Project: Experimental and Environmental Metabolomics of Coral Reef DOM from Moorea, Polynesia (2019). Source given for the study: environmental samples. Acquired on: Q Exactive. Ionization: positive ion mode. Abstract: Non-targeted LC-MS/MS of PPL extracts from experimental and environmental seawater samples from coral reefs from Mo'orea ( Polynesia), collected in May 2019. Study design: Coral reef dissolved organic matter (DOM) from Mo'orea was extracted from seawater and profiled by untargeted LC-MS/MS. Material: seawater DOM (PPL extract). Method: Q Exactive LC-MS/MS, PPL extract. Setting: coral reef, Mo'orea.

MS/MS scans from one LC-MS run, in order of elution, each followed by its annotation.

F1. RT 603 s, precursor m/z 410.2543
99.0442  100.0 (C5H7O2+);
121.1013  8.1 (C9H13+);
159.1172  9.1 (C12H15+);
273.1853  8.1 (C18H25O2+);
283.1696  8.8 (C19H23O2+);
301.1804  7.5 (C19H25O3+);
315.1960  8.1 (C20H27O3+ loss of C2H9NO3);
343.1909  12.5 (C21H27O4+ loss of CH9NO2);
361.2020  31.4 (C21H29O5+ loss of CH7NO);
375.2167  10.4 (C22H31O5+ loss of H2O + NH3)
Which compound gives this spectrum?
Ion formula probably C22H36NO6+.

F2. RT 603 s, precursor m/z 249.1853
107.0857  12.9 (C8H11+);
133.1014  16.6 (C10H13+);
147.1171  16.8 (C11H15+);
163.1484  14.6 (C12H19+ loss of C4H6O2);
173.1328  12.9 (C13H17+ loss of C3H8O2);
189.1640  14.1 (C14H21+ loss of C2H4O2);
203.1798  15.7 (C15H23+ loss of CH2O2);
213.1641  35.1 (C16H21+ loss of 2 H2O);
231.1747  23.8 (C16H23O+ loss of H2O);
249.1853  100.0 (precursor)
Best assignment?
Ion formula C16H25O2+; adduct and structure open.

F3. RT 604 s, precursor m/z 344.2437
111.0441  14.9 (C6H7O2+);
137.0598  94.7 (C8H9O2+);
147.1169  6.3 (C11H15+);
161.0962  6.4 (C11H13O+);
203.1796  10.9 (C15H23+);
231.1745  17.6 (C16H23O+);
249.1851  18.3 (C16H25O2+ loss of C2H9NO3);
277.1800  100.0 (C17H25O3+ loss of CH9NO2);
295.1906  62.3 (C17H27O4+ loss of CH7NO);
309.2062  6.2 (C18H29O4+ loss of H2O + NH3)
Identity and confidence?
Ion formula C18H34NO5+; adduct and structure open.

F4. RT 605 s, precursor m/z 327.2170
81.0702  9.3 (C6H9+);
111.0442  14.8 (C6H7O2+);
137.0599  100.0 (C8H9O2+);
147.1170  6.9 (C11H15+);
161.0964  7.6 (C11H13O+);
203.1798  10.6 (C15H23+);
231.1748  17.0 (C16H23O+ loss of C2H8O4);
249.1854  17.5 (C16H25O2+ loss of C2H6O3);
277.1803  77.0 (C17H25O3+ loss of CH6O2);
295.1912  40.2 (C17H27O4+ loss of CH4O)
What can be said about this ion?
Likely formula C18H30O5 ([M+H]+, ion C18H31O5+).
Chance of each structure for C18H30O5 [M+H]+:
  11-(2-methoxy-3,4-dimethyl-5-oxofuran-2-yl)undecanoic acid, COC1(CCCCCCCCCCC(=O)O)OC(=O)C(C)=C1C: 41%
  COC(=O)CCCCCCCCCCC1(O)OC(=O)C(C)=C1C: 11%
  something else: 48%

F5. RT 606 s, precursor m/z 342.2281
103.0544  66.7 (C8H7+);
139.0311  58.8;
223.1331  41.4 (C13H19O3+);
229.1592  54.2 (C16H21O+);
235.0291  44.1;
247.1697  45.8 (C16H23O2+ loss of C2H9NO3);
275.1647  100.0 (C17H23O3+ loss of CH9NO2);
279.1961  92.2 (C17H27O3+ loss of CH5NO2);
293.1755  76.5 (C17H25O4+ loss of CH7NO);
325.2021  46.5 (C18H29O5+ loss of NH3)
Identity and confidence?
Likely formula C18H28O5 ([M+NH4]+, ion C18H32NO5+).

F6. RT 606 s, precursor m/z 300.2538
109.1014  55.5 (C8H13+);
121.1013  17.1 (C9H13+);
127.1119  95.1 (C8H15O+);
139.1120  49.1 (C9H15O+);
155.1069  25.8 (C9H15O2+);
156.1386  100.0 (C9H18NO+);
172.1335  42.4 (C9H18NO2+);
173.1176  43.9 (C9H17O3+);
283.2272  23.4 (C17H31O3+ loss of NH3);
300.2546  15.7 (precursor)
Identity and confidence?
Ion formula C17H34NO3+; adduct and structure open.

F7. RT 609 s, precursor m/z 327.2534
81.0701  54.5 (C6H9+);
85.1013  86.7 (C6H13+);
93.0700  45.6 (C7H9+);
95.0856  83.4 (C7H11+);
113.0962  94.2 (C7H13O+);
121.1013  100.0 (C9H13+);
139.1119  82.4 (C9H15O+);
149.0963  39.2 (C10H13O+);
277.2164  99.5 (C18H29O2+ loss of CH6O2);
309.2428  49.4 (C19H33O3+ loss of H2O)
Best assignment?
Likely formula C19H34O4 ([M+H]+, ion C19H35O4+). Likely class: Fatty Acyls.

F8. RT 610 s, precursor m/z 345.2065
81.0701  36.7 (C6H9+);
85.1013  62.9 (C6H13+);
95.0856  64.5 (C7H11+);
113.0962  79.5 (C7H13O+);
121.1013  64.5 (C9H13+);
139.1119  60.3 (C9H15O+);
165.1276  38.6 (C11H17O+);
277.2166  100.0;
295.2271  39.3;
309.2428  61.1
Identity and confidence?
Ion formula C21H29O4+; adduct and structure open.

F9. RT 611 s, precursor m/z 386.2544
109.1014  19.4 (C8H13+);
226.1444  22.4 (C12H20NO3+);
259.1699  50.5 (C17H23O2+);
277.1808  33.5 (C17H25O3+);
287.1647  41.3 (C18H23O3+ loss of C2H13NO3);
291.1968  19.7 (C18H27O3+ loss of C2H9NO3);
305.1752  100.0 (C18H25O4+ loss of C2H11NO2);
319.1942  23.1;
337.2026  39.0;
355.2122  68.3 (C19H31O6+ loss of CH5N)
Identity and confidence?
Ion formula C20H36NO6+; adduct and structure open.

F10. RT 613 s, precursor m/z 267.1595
95.0857  15.9 (C7H11+);
101.0599  22.2 (C5H9O2+);
133.1014  15.4 (C10H13+);
139.0756  15.3 (C8H11O2+);
151.0756  17.0 (C9H11O2+);
193.1226  100.0 (C12H17O2+ loss of C3H6O2);
207.1380  33.8 (C13H19O2+ loss of C2H4O2);
235.1332  33.1 (C14H19O3+ loss of CH4O);
235.1697  23.3;
267.1604  20.9 (precursor)
Best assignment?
Ion formula C15H23O4+; adduct and structure open.

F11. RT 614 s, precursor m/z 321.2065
81.0701  16.6 (C6H9+);
95.0856  15.8 (C7H11+);
97.0285  26.0 (C5H5O2+);
107.0857  14.6 (C8H11+);
191.1432  39.3 (C13H19O+);
219.1383  89.8 (C14H19O2+);
271.1696  15.6 (C18H23O2+ loss of CH6O2);
289.1802  34.4 (C18H25O3+ loss of CH4O);
289.2275  31.9;
321.2067  100.0 (precursor)
Best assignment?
Ion formula C19H29O4+; adduct and structure open.

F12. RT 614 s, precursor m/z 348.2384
101.0599  22.0 (C5H9O2+);
111.0442  100.0 (C6H7O2+);
115.0755  57.4 (C6H11O2+);
129.0548  56.1 (C6H9O3+);
129.0912  19.8 (C7H13O2+);
139.1119  70.8 (C9H15O+);
143.0705  61.0 (C7H11O3+);
161.0811  62.2 (C7H13O4+);
171.1382  29.4 (C10H19O2+);
267.1595  18.6 (C15H23O4+ loss of C2H11NO2)
What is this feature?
Likely formula C17H30O6 ([M+NH4]+, ion C17H34NO6+). Likely class: Fatty Acyls.

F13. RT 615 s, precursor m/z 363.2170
81.0702  74.9 (C6H9+);
95.0856  83.6 (C7H11+);
107.0857  75.7 (C8H11+);
119.0857  72.4 (C9H11+);
133.1013  79.4 (C10H13+);
271.1701  88.4 (C18H23O2+ loss of C3H8O3);
285.1859  75.4 (C19H25O2+ loss of C2H6O3);
313.1811  76.3 (C20H25O3+ loss of CH6O2);
331.1918  100.0 (C20H27O4+ loss of CH4O);
363.2179  88.1 (precursor)
What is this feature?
Ion formula C21H31O5+; adduct and structure open.

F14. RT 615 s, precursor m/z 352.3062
83.0858  9.8 (C6H11+);
85.1014  48.4 (C6H13+);
89.0599  100.0;
133.0862  56.6;
151.0968  9.2 (C6H15O4+);
177.1126  12.6;
195.1231  74.4 (C8H19O5+);
285.1853  9.7;
317.2116  7.9;
335.2800  60.4 (C18H39O5+ loss of NH3)
Annotation?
Likely formula C18H38O5 ([M+NH4]+, ion C18H42NO5+).
Chance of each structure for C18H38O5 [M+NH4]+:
  2-[2-[2-(2-decoxyethoxy)ethoxy]ethoxy]ethanol, CCCCCCCCCCOCCOCCOCCOCCO: 37%
  2-[2-[2-[2-(8-methylnonoxy)ethoxy]ethoxy]ethoxy]ethanol, CC(C)CCCCCCCOCCOCCOCCOCCO: 5%
  something else: 58%

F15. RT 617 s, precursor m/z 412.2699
81.0701  62.8 (C6H9+);
95.0857  55.6 (C7H11+);
107.0856  57.2 (C8H11+);
119.0857  53.4 (C9H11+);
123.1170  63.0 (C9H15+);
285.1855  58.2 (C19H25O2+);
313.1806  57.2 (C20H25O3+ loss of C2H13NO3);
331.1915  51.3 (C20H27O4+ loss of C2H11NO2);
345.2067  100.0 (C21H29O4+ loss of CH9NO2);
363.2179  79.1 (C21H31O5+ loss of CH7NO)
Which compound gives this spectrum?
Ion formula C22H38NO6+; adduct and structure open.

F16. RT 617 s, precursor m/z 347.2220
81.0702  61.1 (C6H9+);
95.0856  70.8 (C7H11+);
107.0857  64.3 (C8H11+);
109.1014  55.2 (C8H13+);
119.0856  50.0 (C9H11+);
121.1013  59.5 (C9H13+);
297.1853  60.1 (C20H25O2+ loss of CH6O2);
315.1959  69.6 (C20H27O3+ loss of CH4O);
329.2117  49.3 (C21H29O3+ loss of H2O);
347.2223  100.0 (precursor)
Which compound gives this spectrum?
Ion formula C21H31O4+; adduct and structure open.

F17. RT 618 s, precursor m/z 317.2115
93.0701  10.3 (C7H9+);
119.0857  10.7 (C9H11+);
149.0964  11.1 (C10H13O+);
173.0964  15.2 (C12H13O+);
201.1277  9.8 (C14H17O+);
257.1535  10.0 (C17H21O2+ loss of C3H8O);
271.2055  11.7 (C19H27O+ loss of CH2O2);
285.1484  12.7;
299.2006  12.1 (C20H27O2+ loss of H2O);
317.2112  100.0 (precursor)
What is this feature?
Ion formula C20H29O3+; adduct and structure open.

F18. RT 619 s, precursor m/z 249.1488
81.0702  26.4 (C6H9+);
107.0857  31.2 (C8H11+);
119.0858  22.4 (C9H11+);
133.1014  30.6 (C10H13+);
137.0600  100.0 (C8H9O2+);
147.1172  22.8 (C11H15+);
161.0964  56.1 (C11H13O+ loss of C4H8O2);
175.1484  23.4 (C13H19+ loss of C2H2O3);
189.1277  28.5 (C13H17O+ loss of C2H4O2);
249.1493  61.0 (precursor)
Which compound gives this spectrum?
Likely formula C15H20O3 ([M+H]+, ion C15H21O3+).

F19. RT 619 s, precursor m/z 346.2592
81.0701  24.9 (C6H9+);
95.0856  33.7 (C7H11+);
109.1013  25.8 (C8H13+);
113.0598  54.3 (C6H9O2+);
139.0755  33.4 (C8H11O2+);
141.0911  31.6 (C8H13O2+);
201.1640  63.8 (C15H21+);
219.1747  61.7 (C15H23O+);
251.2009  100.0 (C16H27O2+ loss of C2H9NO3);
265.1801  29.5 (C16H25O3+ loss of C2H11NO2)
Best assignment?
Ion formula C18H36NO5+; adduct and structure open.

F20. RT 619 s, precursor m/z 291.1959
81.0702  17.8 (C6H9+);
85.1014  13.6 (C6H13+);
89.0599  34.6;
95.0857  13.4 (C7H11+);
111.0442  12.0 (C6H7O2+);
137.0599  100.0 (C8H9O2+);
151.0967  16.9;
161.0964  10.9 (C11H13O+);
259.1698  13.8 (C17H23O2+ loss of CH4O);
291.1972  17.9 (precursor)
Identity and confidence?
Ion formula C18H27O3+; adduct and structure open.
